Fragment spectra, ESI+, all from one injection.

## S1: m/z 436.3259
402.2939:12 401.2882:100[C22H41O6+ (loss of H2O + NH3)] 384.2816:10 383.2777:71[C22H39O5+ (loss of 2 H2O + NH3)] 257.2478:4[C16H33O2+] 240.2389:6 239.2374:49 145.0489:22[C6H9O4+] 127.0390:21[C6H7O3+] 97.0278:6[C5H5O2+]
Interpretation: Ion C22H46NO7+, likely [M+NH4]+ of C22H42O7; structure open. Confidence 0.99. Retention 7.7 min.
Possible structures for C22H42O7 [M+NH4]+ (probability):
CCCCCCCCCCCCCCCC(=O)OCC1OC(O)C(O)C(O)C1O (0.15)
none of these (0.85)

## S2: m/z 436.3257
402.2919:15 401.2891:100[C22H41O6+ (loss of H2O + NH3)] 384.2812:11 383.2773:65[C22H39O5+ (loss of 2 H2O + NH3)] 240.2392:6 239.2365:47[C16H31O+] 145.0485:25[C6H9O4+] 127.0388:25[C6H7O3+] 109.0279:8[C6H5O2+] 97.0285:8[C5H5O2+]
Interpretation: Ion C22H46NO7+, likely [M+NH4]+ of C22H42O7; structure open. Confidence 0.99. Retention 7.7 min.
Possible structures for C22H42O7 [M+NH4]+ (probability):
CCCCCCCCCCCCCCCC(=O)OCC1OC(O)C(O)C(O)C1O (0.15)
none of these (0.85)

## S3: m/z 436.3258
402.2899:16 401.2885:100[C22H41O6+ (loss of H2O + NH3)] 384.2798:13 383.2771:68[C22H39O5+ (loss of 2 H2O + NH3)] 239.2367:59[C16H31O+] 145.0494:29[C6H9O4+] 127.0384:30[C6H7O3+] 109.0291:10 97.0284:7[C5H5O2+] 85.0285:7[C4H5O2+]
Interpretation: Ion C22H46NO7+, likely [M+NH4]+ of C22H42O7; structure open. Confidence 0.99. Retention 7.7 min.
Possible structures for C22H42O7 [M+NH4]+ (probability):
CCCCCCCCCCCCCCCC(=O)OCC1OC(O)C(O)C(O)C1O (0.15)
none of these (0.85)

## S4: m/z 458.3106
441.2810:20[C24H41O7+ (loss of NH3)] 424.2774:15 423.3253:12 423.2716:100[C24H39O6+ (loss of H2O + NH3)] 409.2591:8 262.2238:9 261.2213:69[C18H29O+] 243.2104:15[C18H27+] 163.0602:36[C6H11O5+] 145.0486:12[C6H9O4+]
Interpretation: Ion C24H44NO7+, likely [M+NH4]+ of C24H40O7; structure open. Confidence 0.98. Retention 7.7 min.

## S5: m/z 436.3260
402.2922:16 401.2896:100[C22H41O6+ (loss of H2O + NH3)] 384.2820:11 383.2795:69[C22H39O5+ (loss of 2 H2O + NH3)] 240.2388:6 239.2370:60[C16H31O+] 145.0488:27[C6H9O4+] 127.0390:29[C6H7O3+] 109.0286:6[C6H5O2+] 97.0285:8[C5H5O2+]
Interpretation: Ion C22H46NO7+, likely [M+NH4]+ of C22H42O7; structure open. Confidence 0.99. Retention 7.7 min.
Possible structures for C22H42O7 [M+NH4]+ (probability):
CCCCCCCCCCCCCCCC(=O)OCC1OC(O)C(O)C(O)C1O (0.15)
none of these (0.85)

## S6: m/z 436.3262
402.2938:17 401.2892:100[C22H41O6+ (loss of H2O + NH3)] 384.2824:14 383.2791:71[C22H39O5+ (loss of 2 H2O + NH3)] 240.2406:7 239.2368:55[C16H31O+] 145.0499:29[C6H9O4+] 127.0387:26[C6H7O3+] 109.0279:7[C6H5O2+] 97.0270:8
Interpretation: Ion C22H46NO7+, likely [M+NH4]+ of C22H42O7; structure open. Confidence 0.99. Retention 7.7 min.
Possible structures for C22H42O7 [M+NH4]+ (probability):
CCCCCCCCCCCCCCCC(=O)OCC1OC(O)C(O)C(O)C1O (0.15)
none of these (0.85)

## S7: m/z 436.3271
402.2920:16 401.2881:100[C22H41O6+ (loss of H2O + NH3)] 384.2814:14 383.2784:75[C22H39O5+ (loss of 2 H2O + NH3)] 240.2389:7 239.2367:46[C16H31O+] 145.0491:22[C6H9O4+] 127.0384:28[C6H7O3+] 109.0278:8[C6H5O2+] 97.0287:7[C5H5O2+]
Interpretation: Ion C22H46NO7+, likely [M+NH4]+ of C22H42O7; structure open. Confidence 0.99. Retention 7.7 min.
Possible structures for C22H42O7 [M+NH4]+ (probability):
CCCCCCCCCCCCCCCC(=O)OCC1OC(O)C(O)C(O)C1O (0.15)
none of these (0.85)

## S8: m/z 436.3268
402.2935:15 401.2896:100[C22H41O6+ (loss of H2O + NH3)] 384.2806:13 383.2774:69[C22H39O5+ (loss of 2 H2O + NH3)] 239.2365:51[C16H31O+] 145.0490:21[C6H9O4+] 127.0382:22[C6H7O3+] 109.0284:7[C6H5O2+] 97.0285:8[C5H5O2+] 95.0855:5[C7H11+]
Interpretation: Ion C22H46NO7+, likely [M+NH4]+ of C22H42O7; structure open. Confidence 0.99. Retention 7.8 min.
Possible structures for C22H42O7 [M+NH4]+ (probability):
CCCCCCCCCCCCCCCC(=O)OCC1OC(O)C(O)C(O)C1O (0.15)
none of these (0.85)

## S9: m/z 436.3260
402.2926:17 401.2888:100[C22H41O6+ (loss of H2O + NH3)] 384.2809:12 383.2791:68[C22H39O5+ (loss of 2 H2O + NH3)] 240.2390:5 239.2366:51[C16H31O+] 145.0490:25[C6H9O4+] 127.0392:23[C6H7O3+] 109.0284:6[C6H5O2+] 97.0284:6[C5H5O2+]
Interpretation: Ion C22H46NO7+, likely [M+NH4]+ of C22H42O7; structure open. Confidence 0.99. Retention 7.8 min.
Possible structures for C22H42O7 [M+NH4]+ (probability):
CCCCCCCCCCCCCCCC(=O)OCC1OC(O)C(O)C(O)C1O (0.15)
none of these (0.85)

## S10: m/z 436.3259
402.2929:16 401.2892:100[C22H41O6+ (loss of H2O + NH3)] 384.2819:9 383.2785:68[C22H39O5+ (loss of 2 H2O + NH3)] 240.2391:7 239.2368:48[C16H31O+] 145.0483:20[C6H9O4+] 127.0386:23[C6H7O3+] 109.0283:7[C6H5O2+] 97.0287:6[C5H5O2+]
Interpretation: Ion C22H46NO7+, likely [M+NH4]+ of C22H42O7; structure open. Confidence 0.99. Retention 7.8 min.
Possible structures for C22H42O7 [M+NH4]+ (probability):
CCCCCCCCCCCCCCCC(=O)OCC1OC(O)C(O)C(O)C1O (0.15)
none of these (0.85)

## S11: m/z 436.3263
402.2900:15 401.2890:100[C22H41O6+ (loss of H2O + NH3)] 384.2799:12 383.2785:75[C22H39O5+ (loss of 2 H2O + NH3)] 240.2397:6 239.2365:52[C16H31O+] 145.0494:23[C6H9O4+] 127.0389:18[C6H7O3+] 97.0279:9[C5H5O2+] 95.0865:5
Interpretation: Ion C22H46NO7+, likely [M+NH4]+ of C22H42O7; structure open. Confidence 0.99. Retention 7.8 min.
Possible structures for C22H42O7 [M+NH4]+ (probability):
CCCCCCCCCCCCCCCC(=O)OCC1OC(O)C(O)C(O)C1O (0.15)
none of these (0.85)

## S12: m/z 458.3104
441.2824:18[C24H41O7+ (loss of NH3)] 424.2780:15 423.2725:100[C24H39O6+ (loss of H2O + NH3)] 279.2302:9[C18H31O2+] 261.2211:68[C18H29O+] 243.2104:14[C18H27+] 163.1487:12 163.0605:32[C6H11O5+] 145.0493:14[C6H9O4+] 121.1019:9
Interpretation: Ion C24H44NO7+, likely [M+NH4]+ of C24H40O7; structure open. Confidence 0.99. Retention 7.8 min.

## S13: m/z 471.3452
471.3437:100[C30H47O4+ precursor] 455.3128:18[C29H43O4+ (loss of CH4)] 454.3451:12 453.3344:68[C30H45O3+ (loss of H2O)] 437.3323:9 435.3257:21[C30H43O2+ (loss of 2 H2O)] 282.1680:11 264.1616:19 109.0984:10 95.0863:8
Interpretation: The ion is C30H47O4+. Confidence 1.00. Retention 7.9 min.

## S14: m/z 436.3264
402.2910:16 401.2874:100[C22H41O6+ (loss of H2O + NH3)] 384.2799:5 383.2772:27[C22H39O5+ (loss of 2 H2O + NH3)] 239.2357:34[C16H31O+] 145.0485:19[C6H9O4+] 127.0383:16[C6H7O3+] 109.0276:5[C6H5O2+] 97.0281:10[C5H5O2+] 85.0282:6[C4H5O2+]
Interpretation: Ion C22H46NO7+, likely [M+NH4]+ of C22H42O7; structure open. Confidence 0.99. Retention 8.0 min.
Possible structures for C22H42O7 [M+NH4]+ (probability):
CCCCCCCCCCCCCCCC(=O)OCC1OC(O)C(O)C(O)C1O (0.15)
none of these (0.85)

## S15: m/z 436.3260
402.2906:18 401.2881:100[C22H41O6+ (loss of H2O + NH3)] 384.2800:5 383.2769:28[C22H39O5+ (loss of 2 H2O + NH3)] 240.2392:4 239.2356:31[C16H31O+] 145.0487:16[C6H9O4+] 127.0385:14[C6H7O3+] 97.0276:9[C5H5O2+] 85.0287:4
Interpretation: Ion C22H46NO7+, likely [M+NH4]+ of C22H42O7; structure open. Confidence 0.99. Retention 8.0 min.
Possible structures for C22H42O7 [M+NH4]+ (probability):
CCCCCCCCCCCCCCCC(=O)OCC1OC(O)C(O)C(O)C1O (0.15)
none of these (0.85)

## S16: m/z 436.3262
402.2915:16 401.2881:100[C22H41O6+ (loss of H2O + NH3)] 383.2768:25[C22H39O5+ (loss of 2 H2O + NH3)] 257.2470:6[C16H33O2+] 240.2414:5 239.2362:33[C16H31O+] 145.0489:19[C6H9O4+] 127.0377:18[C6H7O3+] 109.0277:5[C6H5O2+] 97.0278:9[C5H5O2+]
Interpretation: Ion C22H46NO7+, likely [M+NH4]+ of C22H42O7; structure open. Confidence 0.99. Retention 8.0 min.
Possible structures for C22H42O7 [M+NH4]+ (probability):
CCCCCCCCCCCCCCCC(=O)OCC1OC(O)C(O)C(O)C1O (0.15)
none of these (0.85)

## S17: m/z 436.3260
402.2922:16 401.2878:100[C22H41O6+ (loss of H2O + NH3)] 384.2771:5 383.2767:26[C22H39O5+ (loss of 2 H2O + NH3)] 239.2359:30[C16H31O+] 145.0490:21[C6H9O4+] 127.0383:22[C6H7O3+] 109.0996:4 109.0282:5[C6H5O2+] 97.0280:11[C5H5O2+]
Interpretation: Ion C22H46NO7+, likely [M+NH4]+ of C22H42O7; structure open. Confidence 0.99. Retention 8.0 min.
Possible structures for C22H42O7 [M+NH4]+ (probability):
CCCCCCCCCCCCCCCC(=O)OCC1OC(O)C(O)C(O)C1O (0.15)
none of these (0.85)

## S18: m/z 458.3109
441.3190:9 441.2845:16[C24H41O7+ (loss of NH3)] 424.2771:19 423.2731:100[C24H39O6+ (loss of H2O + NH3)] 279.2311:6[C18H31O2+] 262.2218:6 261.2199:56[C18H29O+] 243.2093:12[C18H27+] 163.0595:35[C6H11O5+] 145.0488:12[C6H9O4+]
Interpretation: Ion C24H44NO7+, likely [M+NH4]+ of C24H40O7; structure open. Confidence 0.99. Retention 8.0 min.

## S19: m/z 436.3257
402.2910:21 401.2882:100[C22H41O6+ (loss of H2O + NH3)] 383.2778:14[C22H39O5+ (loss of 2 H2O + NH3)] 257.2474:4[C16H33O2+] 239.2365:26[C16H31O+] 151.0747:5[C9H11O2+] 145.0499:20[C6H9O4+] 127.0378:15[C6H7O3+] 109.0648:4[C7H9O+] 97.0287:15[C5H5O2+]
Interpretation: Ion C22H46NO7+, likely [M+NH4]+ of C22H42O7; structure open. Confidence 0.96. Retention 8.1 min.
Possible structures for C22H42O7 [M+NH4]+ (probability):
CCCCCCCCCCCCCCCC(=O)OCC1OC(O)C(O)C(O)C1O (0.14)
none of these (0.86)

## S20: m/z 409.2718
409.2715:83[C27H37O3+ precursor] 329.2136:8 229.1606:8 222.1563:12 221.1525:100[C14H21O2+] 203.1438:9 165.0896:30[C10H13O2+] 157.1046:8 151.0754:10[C9H11O2+] 145.1006:11[C11H13+]
Interpretation: The ion is C27H37O3+. Confidence 0.93. Retention 8.1 min.

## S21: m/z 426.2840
426.2826:54[C23H40NO6+ precursor] 410.2578:16 409.2573:100[C23H37O6+ (loss of NH3)] 324.3252:22 261.2210:56[C18H29O+] 243.2099:24[C18H27+] 149.1325:11 123.1148:16 109.1007:19[C8H13+] 95.0852:19[C7H11+]
Interpretation: Best ion formula, uncertain: C23H40NO6+. Confidence 0.79. Retention 8.2 min.

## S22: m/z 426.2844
426.2838:51[C23H40NO6+ precursor] 410.2604:16 409.2565:100[C23H37O6+ (loss of NH3)] 261.2206:58[C18H29O+] 243.2105:18[C18H27+] 137.1321:10[C10H17+] 123.1166:19 109.1006:20[C8H13+] 95.0850:17[C7H11+] 81.0699:11[C6H9+]
Interpretation: Best ion formula, uncertain: C23H40NO6+. Confidence 0.79. Retention 8.3 min.

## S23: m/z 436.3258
402.2909:18 401.2877:100[C22H41O6+ (loss of H2O + NH3)] 384.2788:4 383.2784:21[C22H39O5+ (loss of 2 H2O + NH3)] 239.2354:20[C16H31O+] 145.0488:12[C6H9O4+] 127.0386:40[C6H7O3+] 109.0287:10[C6H5O2+] 99.0439:8[C5H7O2+] 97.0292:7
Interpretation: Ion C22H46NO7+, likely [M+NH4]+ of C22H42O7; structure open. Confidence 0.98. Retention 8.3 min.
Possible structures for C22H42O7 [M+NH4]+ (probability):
CCCCCCCCCCCCCCCC(=O)OCC1OC(O)C(O)C(O)C1O (0.14)
none of these (0.86)

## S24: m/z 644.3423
343.2268:10[C22H31O3+] 326.2191:13 325.2151:100[C22H29O2+] 283.2049:39[C20H27O+] 266.1944:6[C12H28NO5+] 265.1948:70[C20H25+] 209.1341:11 195.1179:6 121.1001:7 105.0326:10[C7H5O+]
Interpretation: Ion C35H50NO10+, likely [M+NH4]+ of C35H46O10; structure open. Confidence 0.92. Retention 8.3 min.

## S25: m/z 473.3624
473.3615:100[C30H49O4+ precursor] 456.3552:15 455.3508:64[C30H47O3+ (loss of H2O)] 438.3400:11 437.3406:47[C30H45O2+ (loss of 2 H2O)] 211.1694:25[C13H23O2+] 205.1588:26[C14H21O+] 193.1587:10[C13H21O+] 143.1059:23[C8H15O2+] 125.0958:15[C8H13O+]
Interpretation: The ion is C30H49O4+. Class: Prenol lipids. Confidence 1.00. Retention 8.4 min.

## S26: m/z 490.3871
474.3647:19 473.3622:100[C30H49O4+ (loss of NH3)] 456.3556:6 455.3509:30[C30H47O3+ (loss of H2O + NH3)] 438.3410:4 437.3407:15[C30H45O2+ (loss of 2 H2O + NH3)] 211.1685:9[C13H23O2+] 205.1580:9[C14H21O+] 143.1062:7[C8H15O2+] 125.0956:3
Interpretation: The ion is C30H52NO4+. Confidence 0.99. Retention 8.4 min.

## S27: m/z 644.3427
387.2324:5 343.2250:9[C22H31O3+] 326.2184:13 325.2162:100[C22H29O2+] 284.2073:5 283.2054:38[C20H27O+] 266.1969:9 265.1948:76[C20H25+] 209.1315:13[C16H17+] 105.0339:10[C7H5O+]
Interpretation: Ion C35H50NO10+, likely [M+NH4]+ of C35H46O10; structure open. Confidence 0.92. Retention 8.4 min.

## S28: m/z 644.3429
343.2245:8[C22H31O3+] 326.2192:14 325.2163:100[C22H29O2+] 283.2057:35[C20H27O+] 266.1987:8 265.1952:72[C20H25+] 209.1323:14[C16H17+] 197.1312:6[C15H17+] 121.1013:6 105.0335:11[C7H5O+]
Interpretation: Ion C35H50NO10+, likely [M+NH4]+ of C35H46O10; structure open. Confidence 0.92. Retention 8.4 min.

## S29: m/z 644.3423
343.2270:8[C22H31O3+] 326.2181:11 325.2162:100[C22H29O2+] 283.2054:37[C20H27O+] 266.1984:7 265.1952:72[C20H25+] 209.1323:12[C16H17+] 197.1325:5[C15H17+] 121.1003:6 105.0331:10[C7H5O+]
Interpretation: Ion C35H50NO10+, likely [M+NH4]+ of C35H46O10; structure open. Confidence 0.92. Retention 8.4 min.

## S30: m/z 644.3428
343.2260:9[C22H31O3+] 326.2186:12 325.2161:100[C22H29O2+] 283.2051:40[C20H27O+] 266.1971:9 265.1947:79[C20H25+] 209.1324:15[C16H17+] 197.1319:7[C15H17+] 121.1004:8 105.0332:13[C7H5O+]
Interpretation: Ion C35H50NO10+, likely [M+NH4]+ of C35H46O10; structure open. Confidence 0.92. Retention 8.4 min.

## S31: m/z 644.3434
343.2270:10[C22H31O3+] 326.2193:13 325.2153:100[C22H29O2+] 283.2051:38[C20H27O+] 266.1978:9 265.1947:72[C20H25+] 209.1330:13 197.1315:6[C15H17+] 121.1007:6 105.0332:13[C7H5O+]
Interpretation: Ion C35H50NO10+, likely [M+NH4]+ of C35H46O10; structure open. Confidence 0.92. Retention 8.5 min.

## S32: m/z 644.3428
387.2315:7[C27H31O2+] 343.2262:10[C22H31O3+] 326.2185:13 325.2159:100[C22H29O2+] 283.2051:39[C20H27O+] 266.1973:8 265.1950:70[C20H25+] 223.1474:5[C17H19+] 209.1315:13[C16H17+] 105.0330:11[C7H5O+]
Interpretation: Ion C35H50NO10+, likely [M+NH4]+ of C35H46O10; structure open. Confidence 0.92. Retention 8.5 min.

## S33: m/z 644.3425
387.2297:7[C27H31O2+] 343.2251:10[C22H31O3+] 326.2203:11 325.2160:100[C22H29O2+] 283.2059:37[C20H27O+] 266.1983:9 265.1948:70[C20H25+] 209.1320:13[C16H17+] 197.1315:6[C15H17+] 105.0329:10[C7H5O+]
Interpretation: Ion C35H50NO10+, likely [M+NH4]+ of C35H46O10; structure open. Confidence 0.92. Retention 8.5 min.

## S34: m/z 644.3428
343.2242:9[C22H31O3+] 326.2192:13 325.2156:100[C22H29O2+] 283.2048:37[C20H27O+] 266.1975:9 265.1944:70[C20H25+] 223.1458:6 209.1322:11[C16H17+] 121.0994:6 105.0334:11[C7H5O+]
Interpretation: Ion C35H50NO10+, likely [M+NH4]+ of C35H46O10; structure open. Confidence 0.92. Retention 8.5 min.

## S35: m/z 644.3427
387.2295:6[C27H31O2+] 343.2247:8[C22H31O3+] 326.2174:13 325.2151:100[C22H29O2+] 283.2043:40[C20H27O+] 266.1988:7 265.1939:73[C20H25+] 209.1315:13[C16H17+] 121.1003:7 105.0327:9[C7H5O+]
Interpretation: Ion C35H50NO10+, likely [M+NH4]+ of C35H46O10; structure open. Confidence 0.92. Retention 8.5 min.

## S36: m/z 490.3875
490.3834:6[C30H52NO4+ precursor] 474.3642:13 473.3619:100[C30H49O4+ (loss of NH3)] 456.3549:8 455.3512:45[C30H47O3+ (loss of H2O + NH3)] 437.3409:25[C30H45O2+ (loss of 2 H2O + NH3)] 211.1690:9[C13H23O2+] 205.1582:11[C14H21O+] 143.1055:12[C8H15O2+] 121.1010:6
Interpretation: The ion is C30H52NO4+. Confidence 0.99. Retention 8.5 min.

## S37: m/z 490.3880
474.3635:23 473.3616:100[C30H49O4+ (loss of NH3)] 456.3518:6 455.3495:28[C30H47O3+ (loss of H2O + NH3)] 438.3404:4 437.3391:17[C30H45O2+ (loss of 2 H2O + NH3)] 419.3282:4 259.1710:2 223.1686:4[C14H23O2+] 149.1310:3
Interpretation: Ion C30H52NO4+, likely [M+NH4]+ of C30H48O4; structure open. Confidence 0.96. Retention 8.6 min.

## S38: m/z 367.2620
349.2505:100[C25H33O+ (loss of H2O)] 229.1579:52[C16H21O+] 209.1339:59 187.1490:52 161.0946:66[C11H13O+] 149.0948:55[C10H13O+] 145.1015:81[C11H13+] 133.1010:58 121.0994:89 109.1020:66
Interpretation: The ion is C25H35O2+. Confidence 0.99. Retention 8.6 min.
Possible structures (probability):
CC(C=O)=CC=CC=C(C)C=CC=C(C)C=CC1C(C)=CC(O)CC1(C)C as [M+H]+ (0.19)
CC(C=O)=CC=CC=C(C)C=CC=C(C)C=CC1(O)C(C)(C)CCCC1(C)O as [M+H-H2O]+ (0.08)
none of these (0.73)

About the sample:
Source given for the study: eudicotyledons
Instrument: Maxis II q-TOF
Preparation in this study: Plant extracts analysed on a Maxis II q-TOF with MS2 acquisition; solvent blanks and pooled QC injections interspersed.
Study: Various plant parts
Repository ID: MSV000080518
